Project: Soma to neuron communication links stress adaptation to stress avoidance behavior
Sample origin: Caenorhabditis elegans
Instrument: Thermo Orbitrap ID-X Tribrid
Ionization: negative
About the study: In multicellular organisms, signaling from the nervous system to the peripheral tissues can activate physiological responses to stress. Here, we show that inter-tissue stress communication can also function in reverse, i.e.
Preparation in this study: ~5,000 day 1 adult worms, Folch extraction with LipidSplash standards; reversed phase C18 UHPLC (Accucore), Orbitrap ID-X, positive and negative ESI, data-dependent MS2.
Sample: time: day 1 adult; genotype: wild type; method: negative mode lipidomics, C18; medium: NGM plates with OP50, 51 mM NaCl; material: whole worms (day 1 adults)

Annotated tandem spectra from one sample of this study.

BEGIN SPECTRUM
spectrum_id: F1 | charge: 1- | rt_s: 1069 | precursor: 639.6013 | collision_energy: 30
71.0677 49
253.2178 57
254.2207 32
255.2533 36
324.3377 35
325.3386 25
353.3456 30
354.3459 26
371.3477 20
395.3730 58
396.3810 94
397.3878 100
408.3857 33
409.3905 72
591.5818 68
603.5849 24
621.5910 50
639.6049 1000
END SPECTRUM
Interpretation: Unknown.

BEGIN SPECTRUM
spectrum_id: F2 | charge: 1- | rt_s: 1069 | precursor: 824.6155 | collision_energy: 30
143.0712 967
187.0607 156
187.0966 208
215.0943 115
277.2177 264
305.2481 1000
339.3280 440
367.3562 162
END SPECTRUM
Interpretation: Ion formula C47H87NO8P-; adduct and structure open. Likely class: Glycerophospholipids.
Annotated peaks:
  m/z 305.2481 C20H33O2-
  m/z 277.2177 C18H29O2-
  m/z 215.0943 C13H13NO2-•
  m/z 187.0966 C9H15O4-
  m/z 187.0607 C8H11O5-
  m/z 143.0712 C7H11O3-

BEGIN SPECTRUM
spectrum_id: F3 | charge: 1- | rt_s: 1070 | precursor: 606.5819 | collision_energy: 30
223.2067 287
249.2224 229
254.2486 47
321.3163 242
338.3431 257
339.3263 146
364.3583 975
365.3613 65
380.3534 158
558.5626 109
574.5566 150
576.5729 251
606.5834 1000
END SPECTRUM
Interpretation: Ion formula C39H76NO3-; adduct and structure open. Likely class: Sphingolipids.
Annotated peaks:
  m/z 606.5834 C39H76NO3- (precursor)
  m/z 576.5729 C38H74NO2- (loss of CH2O)
  m/z 574.5566 C38H72NO2- (loss of CH4O)
  m/z 558.5626 C38H72NO- (loss of CH4O2)
  m/z 380.3534 C24H46NO2-
  m/z 364.3583 C24H46NO-
  m/z 339.3263 C22H43O2-
  m/z 338.3431 C22H44NO-
  m/z 321.3163 C22H41O-
  m/z 254.2486 C16H32NO-
  m/z 249.2224 C17H29O-
  m/z 223.2067 C15H27O-

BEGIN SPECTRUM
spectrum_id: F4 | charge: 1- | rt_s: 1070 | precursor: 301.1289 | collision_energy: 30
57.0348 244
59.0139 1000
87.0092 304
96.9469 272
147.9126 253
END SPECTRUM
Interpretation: Ion formula C14H21O7-; adduct and structure open.
Annotated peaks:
  m/z 87.0092 C3H3O3-
  m/z 59.0139 C2H3O2-
  m/z 57.0348 C3H5O-

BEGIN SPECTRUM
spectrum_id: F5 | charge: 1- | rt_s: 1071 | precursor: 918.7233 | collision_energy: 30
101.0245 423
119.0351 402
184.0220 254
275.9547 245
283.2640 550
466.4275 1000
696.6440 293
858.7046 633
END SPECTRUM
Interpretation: C51H100NO12-; most likely C49H97NO10 as [M+CH3COO]-. No structure assigned.
Annotated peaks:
  m/z 858.7046 C49H96NO10- (loss of C2H4O2)
  m/z 466.4275 C29H56NO3-
  m/z 283.2640 C18H35O2-
  m/z 119.0351 C4H7O4-
  m/z 101.0245 C4H5O3-

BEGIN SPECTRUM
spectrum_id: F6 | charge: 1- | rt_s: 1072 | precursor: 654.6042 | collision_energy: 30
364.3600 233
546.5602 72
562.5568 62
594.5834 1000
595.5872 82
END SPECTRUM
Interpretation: C40H80NO5-; most likely C38H77NO3 as [M+CH3COO]-. No structure assigned. Likely class: Sphingolipids.
Annotated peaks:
  m/z 594.5834 C38H76NO3- (loss of C2H4O2)
  m/z 562.5568 C37H72NO2- (loss of C3H8O3)
  m/z 546.5602 C37H72NO-

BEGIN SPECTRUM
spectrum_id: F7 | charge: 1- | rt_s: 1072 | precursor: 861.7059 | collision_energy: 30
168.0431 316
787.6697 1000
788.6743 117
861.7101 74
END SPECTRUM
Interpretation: Lipid SM 41:0;O2 (C46H95N2O6P, [M+CH3COO]-); chains and positions are not fixed.
Annotated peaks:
  m/z 861.7101 C48H98N2O8P- (precursor)
  m/z 787.6697 C45H92N2O6P- (loss of C3H6O2)
  m/z 168.0431 C4H11NO4P-

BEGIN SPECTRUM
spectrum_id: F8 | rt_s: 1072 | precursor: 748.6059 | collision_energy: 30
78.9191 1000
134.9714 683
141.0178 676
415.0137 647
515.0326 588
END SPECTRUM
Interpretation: Unassigned.

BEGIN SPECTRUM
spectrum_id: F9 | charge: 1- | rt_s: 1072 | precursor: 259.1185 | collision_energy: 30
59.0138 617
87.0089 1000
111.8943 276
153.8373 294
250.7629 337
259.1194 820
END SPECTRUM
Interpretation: Ion formula C12H19O6-; adduct and structure open.
Annotated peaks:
  m/z 259.1194 C12H19O6- (precursor)
  m/z 87.0089 C3H3O3-
  m/z 59.0138 C2H3O2-
Ranked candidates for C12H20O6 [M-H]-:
  8-[(2S,4S)-2,4-dihydroxy-3-oxooxolan-2-yl]octanoic acid, O=C(O)CCCCCCCC1(O)OCC(O)C1=O, p=0.18
  2-heptan-3-yl-1,3-dioxolane-4,5-dicarboxylic acid, CCCCC(CC)C1OC(C(=O)O)C(C(=O)O)O1, p=0.04
  none of these, p=0.78

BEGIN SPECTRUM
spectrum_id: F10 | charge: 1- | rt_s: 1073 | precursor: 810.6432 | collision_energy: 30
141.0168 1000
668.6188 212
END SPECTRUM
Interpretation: Unassigned.

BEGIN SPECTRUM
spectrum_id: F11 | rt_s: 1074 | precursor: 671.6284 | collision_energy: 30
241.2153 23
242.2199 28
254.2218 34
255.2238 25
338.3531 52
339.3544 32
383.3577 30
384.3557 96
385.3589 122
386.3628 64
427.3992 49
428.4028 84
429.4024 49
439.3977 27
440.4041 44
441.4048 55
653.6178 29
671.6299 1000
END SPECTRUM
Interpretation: No confident match or formula.

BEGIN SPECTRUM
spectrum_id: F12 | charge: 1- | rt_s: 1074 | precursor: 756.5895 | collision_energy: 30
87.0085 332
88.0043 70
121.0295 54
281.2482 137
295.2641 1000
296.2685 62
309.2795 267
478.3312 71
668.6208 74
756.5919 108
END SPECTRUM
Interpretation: C43H83NO7P-; most likely C43H84NO7P as [M-H]-. No structure assigned. Likely class: Glycerophospholipids.
Annotated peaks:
  m/z 756.5919 C43H83NO7P- (precursor)
  m/z 478.3312 C24H49NO6P-
  m/z 309.2795 C20H37O2-
  m/z 295.2641 C19H35O2-
  m/z 281.2482 C18H33O2-
  m/z 121.0295 C7H5O2-
  m/z 88.0043 C2H2NO3-
  m/z 87.0085 C3H3O3-

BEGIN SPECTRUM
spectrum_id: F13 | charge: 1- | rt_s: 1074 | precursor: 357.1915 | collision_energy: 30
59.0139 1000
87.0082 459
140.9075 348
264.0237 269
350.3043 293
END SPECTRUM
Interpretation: Ion formula C18H29O7-; adduct and structure open.
Annotated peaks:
  m/z 87.0082 C3H3O3-
  m/z 59.0139 C2H3O2-

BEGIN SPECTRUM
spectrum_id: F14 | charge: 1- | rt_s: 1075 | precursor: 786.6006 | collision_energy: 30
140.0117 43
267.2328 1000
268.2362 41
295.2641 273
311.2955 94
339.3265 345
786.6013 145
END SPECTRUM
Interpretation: Fragments are those of a phosphatidylethanolamine. Mass fits PE 17:1_22:0, C44H86NO8P, as [M-H]-.
Annotated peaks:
  m/z 786.6013 C44H85NO8P- (precursor)
  m/z 339.3265 C22H43O2-
  m/z 311.2955 C20H39O2-
  m/z 295.2641 C19H35O2-
  m/z 267.2328 C17H31O2-
  m/z 140.0117 C2H7NO4P-

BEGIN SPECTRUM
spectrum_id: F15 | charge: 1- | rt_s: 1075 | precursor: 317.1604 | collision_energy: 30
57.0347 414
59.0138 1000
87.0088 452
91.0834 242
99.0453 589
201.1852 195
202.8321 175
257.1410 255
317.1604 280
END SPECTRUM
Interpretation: Ion formula C15H25O7-; adduct and structure open.
Annotated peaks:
  m/z 317.1604 C15H25O7- (precursor)
  m/z 201.1852 C12H25O2-
  m/z 99.0453 C5H7O2-
  m/z 87.0088 C3H3O3-
  m/z 59.0138 C2H3O2-
  m/z 57.0347 C3H5O-

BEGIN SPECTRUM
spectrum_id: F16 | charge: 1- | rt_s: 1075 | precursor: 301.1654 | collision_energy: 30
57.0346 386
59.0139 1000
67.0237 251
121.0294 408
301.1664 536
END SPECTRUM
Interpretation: Ion formula C15H25O6-; adduct and structure open.
Annotated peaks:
  m/z 301.1664 C15H25O6- (precursor)
  m/z 121.0294 C7H5O2-
  m/z 59.0139 C2H3O2-
  m/z 57.0346 C3H5O-

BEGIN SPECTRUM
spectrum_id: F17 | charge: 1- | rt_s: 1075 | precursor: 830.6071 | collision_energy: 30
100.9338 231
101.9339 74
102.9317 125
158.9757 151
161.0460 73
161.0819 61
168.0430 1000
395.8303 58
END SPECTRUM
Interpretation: No confident match or formula.

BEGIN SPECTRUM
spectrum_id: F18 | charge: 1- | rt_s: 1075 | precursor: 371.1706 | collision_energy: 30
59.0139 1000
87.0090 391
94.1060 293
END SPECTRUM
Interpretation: Ion formula C18H27O8-; adduct and structure open.
Annotated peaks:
  m/z 87.0090 C3H3O3-
  m/z 59.0139 C2H3O2-

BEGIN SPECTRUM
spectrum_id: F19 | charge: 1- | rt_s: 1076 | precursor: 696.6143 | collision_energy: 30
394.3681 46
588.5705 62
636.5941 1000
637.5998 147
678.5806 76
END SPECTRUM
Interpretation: Ion formula C42H82NO6-; adduct and structure open.
Annotated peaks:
  m/z 636.5941 C40H78NO4- (loss of C2H4O2)
  m/z 394.3681 C25H48NO2-

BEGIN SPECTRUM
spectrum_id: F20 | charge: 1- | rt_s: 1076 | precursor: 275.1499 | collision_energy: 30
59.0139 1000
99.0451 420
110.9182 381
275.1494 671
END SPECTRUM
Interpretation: Ion formula C13H23O6-; adduct and structure open.
Annotated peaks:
  m/z 275.1494 C13H23O6- (precursor)
  m/z 99.0451 C5H7O2-
  m/z 59.0139 C2H3O2-

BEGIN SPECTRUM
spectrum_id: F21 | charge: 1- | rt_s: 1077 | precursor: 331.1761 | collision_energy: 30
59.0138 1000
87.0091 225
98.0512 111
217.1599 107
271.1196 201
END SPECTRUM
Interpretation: Ion formula C16H27O7-; adduct and structure open.
Annotated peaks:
  m/z 271.1196 C13H19O6- (loss of C3H8O)
  m/z 217.1599 C15H21O-
  m/z 87.0091 C3H3O3-
  m/z 59.0138 C2H3O2-

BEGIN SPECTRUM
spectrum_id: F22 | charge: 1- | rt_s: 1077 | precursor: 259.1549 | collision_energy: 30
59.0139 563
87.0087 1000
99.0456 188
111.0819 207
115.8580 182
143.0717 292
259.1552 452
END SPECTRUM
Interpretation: Ion formula C13H23O5-; adduct and structure open.
Annotated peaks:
  m/z 259.1552 C13H23O5- (precursor)
  m/z 143.0717 C7H11O3-
  m/z 111.0819 C7H11O-
  m/z 99.0456 C5H7O2-
  m/z 87.0087 C3H3O3-
  m/z 59.0139 C2H3O2-

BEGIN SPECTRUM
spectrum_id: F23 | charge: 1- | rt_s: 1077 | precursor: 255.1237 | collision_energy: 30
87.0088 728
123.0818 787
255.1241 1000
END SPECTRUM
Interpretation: Ion formula C13H19O5-; adduct and structure open.
Annotated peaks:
  m/z 255.1241 C13H19O5- (precursor)
  m/z 123.0818 C8H11O-
  m/z 87.0088 C3H3O3-

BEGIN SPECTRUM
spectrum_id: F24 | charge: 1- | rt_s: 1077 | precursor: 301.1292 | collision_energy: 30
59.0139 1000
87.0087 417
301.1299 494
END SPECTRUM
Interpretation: Ion formula C14H21O7-; adduct and structure open.
Annotated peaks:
  m/z 301.1299 C14H21O7- (precursor)
  m/z 87.0087 C3H3O3-
  m/z 59.0139 C2H3O2-

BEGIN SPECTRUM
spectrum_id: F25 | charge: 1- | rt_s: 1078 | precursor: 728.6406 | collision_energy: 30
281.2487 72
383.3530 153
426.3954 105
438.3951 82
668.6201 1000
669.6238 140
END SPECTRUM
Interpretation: C43H86NO7-; most likely C41H83NO5 as [M+CH3COO]-. No structure assigned. Likely class: Sphingolipids.
Annotated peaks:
  m/z 668.6201 C41H82NO5- (loss of C2H4O2)
  m/z 438.3951 C27H52NO3-
  m/z 426.3954 C26H52NO3-
  m/z 383.3530 C24H47O3-
  m/z 281.2487 C18H33O2-

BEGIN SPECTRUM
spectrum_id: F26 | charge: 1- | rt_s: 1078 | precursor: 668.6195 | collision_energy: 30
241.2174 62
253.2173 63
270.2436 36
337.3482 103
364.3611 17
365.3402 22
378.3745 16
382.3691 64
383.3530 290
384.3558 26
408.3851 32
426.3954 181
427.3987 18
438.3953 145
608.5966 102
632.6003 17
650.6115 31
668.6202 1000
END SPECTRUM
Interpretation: Ion formula C41H82NO5-; adduct and structure open. Likely class: Sphingolipids.
Annotated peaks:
  m/z 668.6202 C41H82NO5- (precursor)
  m/z 632.6003 C41H78NO3- (loss of 2 H2O)
  m/z 438.3953 C27H52NO3-
  m/z 426.3954 C26H52NO3-
  m/z 408.3851 C26H50NO2-
  m/z 383.3530 C24H47O3-
  m/z 382.3691 C24H48NO2-
  m/z 378.3745 C25H48NO-
  m/z 337.3482 C23H45O-
  m/z 270.2436 C16H32NO2-
  m/z 253.2173 C16H29O2-
  m/z 241.2174 C15H29O2-

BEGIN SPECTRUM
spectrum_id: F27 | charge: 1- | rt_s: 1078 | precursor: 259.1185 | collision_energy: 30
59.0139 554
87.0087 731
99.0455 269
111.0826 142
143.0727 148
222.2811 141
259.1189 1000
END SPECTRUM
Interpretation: Ion formula C12H19O6-; adduct and structure open.
Annotated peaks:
  m/z 259.1189 C12H19O6- (precursor)
  m/z 99.0455 C5H7O2-
  m/z 87.0087 C3H3O3-
  m/z 59.0139 C2H3O2-

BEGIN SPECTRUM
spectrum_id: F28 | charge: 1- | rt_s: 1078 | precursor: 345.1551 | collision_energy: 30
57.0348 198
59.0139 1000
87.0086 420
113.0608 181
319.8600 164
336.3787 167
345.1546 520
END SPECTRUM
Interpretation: Ion formula C16H25O8-; adduct and structure open.
Annotated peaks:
  m/z 345.1546 C16H25O8- (precursor)
  m/z 113.0608 C6H9O2-
  m/z 87.0086 C3H3O3-
  m/z 59.0139 C2H3O2-
  m/z 57.0348 C3H5O-

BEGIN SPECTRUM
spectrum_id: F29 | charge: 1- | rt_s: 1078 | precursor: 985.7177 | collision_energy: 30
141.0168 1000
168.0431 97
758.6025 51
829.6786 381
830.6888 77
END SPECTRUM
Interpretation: No confident match or formula.
